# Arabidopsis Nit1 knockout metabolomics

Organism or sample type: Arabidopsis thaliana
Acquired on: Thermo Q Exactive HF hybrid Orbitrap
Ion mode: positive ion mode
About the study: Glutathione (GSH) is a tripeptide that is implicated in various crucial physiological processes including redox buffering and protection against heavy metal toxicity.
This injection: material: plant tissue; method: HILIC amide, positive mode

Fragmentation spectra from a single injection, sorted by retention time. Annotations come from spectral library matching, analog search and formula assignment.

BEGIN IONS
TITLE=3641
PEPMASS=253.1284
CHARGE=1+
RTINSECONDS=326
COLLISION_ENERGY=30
55.0546 5 C4H7+
57.0339 3
61.0287 7 C2H5O2+
69.0337 8 C4H5O+
73.0285 4
73.0649 34 C4H9O+
81.0338 2
85.0285 100 C4H5O2+
87.0444 2
91.0391 7 C3H7O3+
97.0286 19 C5H5O2+
99.0443 4 C5H7O2+
109.0286 8 C6H5O2+
127.0391 28 C6H7O3+
145.0497 33
163.0602 6 C6H11O5+
END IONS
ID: C10H21O7+; most likely C10H20O7 as [M+H]+. No structure assigned. (p = 0.99)

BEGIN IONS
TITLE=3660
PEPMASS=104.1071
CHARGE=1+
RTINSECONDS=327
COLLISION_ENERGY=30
58.0655 3 C3H8N+ dimethyliminium
59.0734 1
60.0811 26 C3H10N+ protonated trimethylamine
62.9293 4
104.1071 100 C5H14NO+ precursor
END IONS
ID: [M]+ of C5H14NO: Choline, C[N+](C)(C)CCO. Class: Organonitrogen compounds. (p = 0.93).
Ranked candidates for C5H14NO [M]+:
- Choline, C[N+](C)(C)CCO, p=93%
- other, p=7%

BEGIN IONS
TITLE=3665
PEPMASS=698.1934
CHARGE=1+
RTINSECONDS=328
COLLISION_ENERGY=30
147.0442 2
175.0392 17 C10H7O3+
207.0654 100 C11H11O4+
END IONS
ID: Composition C30H36NO18+; not identified further. (p = 0.98)

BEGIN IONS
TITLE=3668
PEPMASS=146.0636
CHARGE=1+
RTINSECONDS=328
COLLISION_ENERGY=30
55.0546 26 C4H7+
61.0110 23 C2H5S+
65.0058 11 CH5OS+
69.0698 4 C5H9+
70.0651 3 C4H8N+
71.9907 3 C2H2NS+
75.0267 4 C3H7S+
78.0036 2
81.0337 5 C5H5O+
82.0653 21 C5H8N+
87.0264 17 C4H7S+
98.0602 15 C5H8NO+
100.0760 3 C5H10NO+
101.0420 16 C5H9S+
129.0373 5 C6H9OS+
146.0635 100 C6H12NOS+ precursor
END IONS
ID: Composition C6H12NOS+; not identified further. (p = 1.00)

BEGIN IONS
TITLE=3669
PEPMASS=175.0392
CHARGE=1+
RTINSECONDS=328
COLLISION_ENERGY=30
65.0387 2
89.0386 3
91.0543 80 C7H7+
119.0492 100 C8H7O+
119.0855 3
129.0338 3
133.1012 3
145.0285 4 C9H5O2+
147.0441 65 C9H7O2+
157.0397 12
175.0391 38 C10H7O3+ precursor
END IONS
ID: Composition C10H7O3+; not identified further. May be an in-source fragment. (p = 1.00)

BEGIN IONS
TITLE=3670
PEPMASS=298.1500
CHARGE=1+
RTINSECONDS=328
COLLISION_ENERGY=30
57.0338 3
73.0650 2
101.0599 100 C5H9O2+
136.0619 3
END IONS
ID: C11H24NO8+; most likely C11H20O8 as [M+NH4]+. No structure assigned. (p = 0.99)

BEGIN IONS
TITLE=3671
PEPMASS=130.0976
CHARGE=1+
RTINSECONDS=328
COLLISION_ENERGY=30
60.0559 7
70.0653 53 C4H8N+
71.0493 13 C4H7O+
74.0965 3
84.0445 100 C4H6NO+
112.0871 10 C5H10N3+
130.0972 13 C5H12N3O+ precursor
END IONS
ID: Composition C5H12N3O+; not identified further. (p = 0.98).
Ranked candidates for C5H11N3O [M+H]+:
- 4-guanidinobutanal, N=C(N)NCCCC=O, p=24%
- 2-hydroxypyrrolidine-1-carboximidamide, N=C(N)N1CCCC1O, p=4%
- other, p=72%

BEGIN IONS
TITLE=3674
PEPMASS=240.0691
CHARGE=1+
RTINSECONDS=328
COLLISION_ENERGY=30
71.9905 3
118.0322 100 C4H8NOS+
END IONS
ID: C11H14NO3S+; most likely C11H13NO3S as [M+H]+. No structure assigned. (p = 0.93)

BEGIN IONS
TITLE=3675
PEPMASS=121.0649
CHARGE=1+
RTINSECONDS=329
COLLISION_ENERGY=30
53.0390 5 C4H5+
77.0388 2 C6H5+
91.0543 26 C7H7+
93.0700 40 C7H9+
95.0493 13 C6H7O+
103.0543 40 C8H7+
105.0448 6
121.0649 100 C8H9O+ precursor
END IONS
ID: Composition C8H9O+; not identified further. (p = 1.00)

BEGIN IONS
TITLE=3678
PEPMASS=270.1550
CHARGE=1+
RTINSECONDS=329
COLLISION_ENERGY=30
55.0545 5 C4H7+
57.0337 2
61.0287 6 C2H5O2+
69.0336 7 C4H5O+
73.0649 48 C4H9O+
85.0285 100 C4H5O2+
91.0391 8 C3H7O3+
97.0286 20 C5H5O2+
109.0284 6 C6H5O2+
127.0390 35 C6H7O3+
138.0551 2
145.0496 80 C6H9O4+
163.0602 25
216.1827 5
253.1288 8 C10H21O7+
END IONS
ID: C10H24NO7+; most likely C10H20O7 as [M+NH4]+. No structure assigned. (p = 0.99).
Ranked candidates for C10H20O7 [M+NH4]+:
- 2,3-Butanediol glucoside, CC(O)C(C)OC1OC(CO)C(O)C(O)C1O, p=8%
- 2-(3-hydroxybutoxy)-6-(hydroxymethyl)oxane-3,4,5-triol, CC(O)CCOC1OC(CO)C(O)C(O)C1O, p=5%
- other, p=87%

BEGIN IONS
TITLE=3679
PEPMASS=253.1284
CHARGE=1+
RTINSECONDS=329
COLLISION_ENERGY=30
55.0546 5 C4H7+
57.0338 2
61.0287 6 C2H5O2+
69.0337 7 C4H5O+
73.0286 3
73.0649 34 C4H9O+
81.0336 4
85.0285 100 C4H5O2+
87.0441 2
91.0391 7 C3H7O3+
97.0286 20 C5H5O2+
99.0443 4
109.0285 8 C6H5O2+
127.0391 30 C6H7O3+
145.0497 34
163.0602 6 C6H11O5+
END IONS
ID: C10H21O7+; most likely C10H20O7 as [M+H]+. No structure assigned. (p = 0.99)

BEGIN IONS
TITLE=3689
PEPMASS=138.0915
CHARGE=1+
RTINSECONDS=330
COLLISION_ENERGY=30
110.0612 5
113.9788 4
121.0650 100 C8H9O+
138.0912 21 C8H12NO+ precursor
END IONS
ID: Composition C8H12NO+; not identified further. (p = 1.00)

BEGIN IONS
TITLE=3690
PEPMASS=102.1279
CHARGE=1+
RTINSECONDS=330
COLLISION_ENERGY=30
56.0498 2
58.0654 8 C3H8N+
60.0447 1
72.0809 3 C4H10N+
74.0965 18 C4H12N+
84.0445 1
85.0286 1
102.1278 100 C6H16N+ precursor
END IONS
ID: Composition C6H16N+; not identified further. Class: Organonitrogen compounds. (p = 1.00)

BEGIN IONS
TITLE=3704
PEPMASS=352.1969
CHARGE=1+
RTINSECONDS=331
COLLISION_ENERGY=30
88.0758 100 C4H10NO+
155.0703 5 C8H11O3+
173.0811 2
END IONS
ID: Composition C15H30NO8+; not identified further. (p = 0.96)

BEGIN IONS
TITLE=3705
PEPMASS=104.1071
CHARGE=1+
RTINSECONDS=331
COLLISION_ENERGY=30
58.0655 2 C3H8N+ dimethyliminium
60.0811 26 C3H10N+ protonated trimethylamine
62.9294 3
104.1071 100 C5H14NO+ precursor
END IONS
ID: [M]+ of C5H14NO: Choline, C[N+](C)(C)CCO. (p = 0.93).
Ranked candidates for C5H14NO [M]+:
- Choline, C[N+](C)(C)CCO, p=93%
- other, p=7%

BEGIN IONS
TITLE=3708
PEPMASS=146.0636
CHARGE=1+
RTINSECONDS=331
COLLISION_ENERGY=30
54.9107 2
55.0547 12 C4H7+
61.0109 12 C2H5S+
65.0059 3 CH5OS+
69.0700 9 C5H9+
71.0613 2
71.9902 7 C2H2NS+
75.0265 2 C3H7S+
82.0653 9 C5H8N+
84.0444 2 C4H6NO+
87.0265 9 C4H7S+
98.0599 7 C5H8NO+
101.0421 12 C5H9S+
126.1482 2
129.0367 2 C6H9OS+
146.0634 100 C6H12NOS+ precursor
END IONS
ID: Composition C6H12NOS+; not identified further. (p = 0.99)

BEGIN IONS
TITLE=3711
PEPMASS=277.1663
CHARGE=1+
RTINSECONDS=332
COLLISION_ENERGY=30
60.0559 2
72.0808 4 C4H10N+
89.1073 2
114.1026 30 C5H12N3+
115.0866 5 C5H11N2O+
131.1292 8 C5H15N4+
147.0441 87 C9H7O2+
217.1336 7 C13H17N2O+
218.1177 9 C13H16NO2+
235.1438 2 C13H19N2O2+
260.1395 17 C14H18N3O2+
277.1660 100 C14H21N4O2+ precursor
END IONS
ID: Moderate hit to Coumaroyl agmatine, N(CCCCNC(=O)C=Cc1ccc(O)cc1)=C(N)N; C14H20N4O2 as [M+H]+. The formula is firmer than the structure.

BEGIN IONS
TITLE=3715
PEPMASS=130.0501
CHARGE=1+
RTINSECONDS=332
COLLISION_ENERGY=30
60.0559 5
70.0653 100
71.0492 10 C4H7O+
84.0445 17 C4H6NO+
112.0870 22
130.0499 3 C5H8NO3+ precursor
END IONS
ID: Composition C5H8NO3+; not identified further. Class: Carboxylic acids and derivatives. (p = 1.00).
Ranked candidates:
- Pyroglutamic acid, O=C1CCC(C(=O)O)N1 as [M+H]+, p=22%
- glutamic acid, NC(CCC(=O)O)C(=O)O as [M+H-H2O]+, p=9%
- 4-Oxoproline, O=C1CNC(C(=O)O)C1 as [M+H]+, p=4%
- other, p=65%
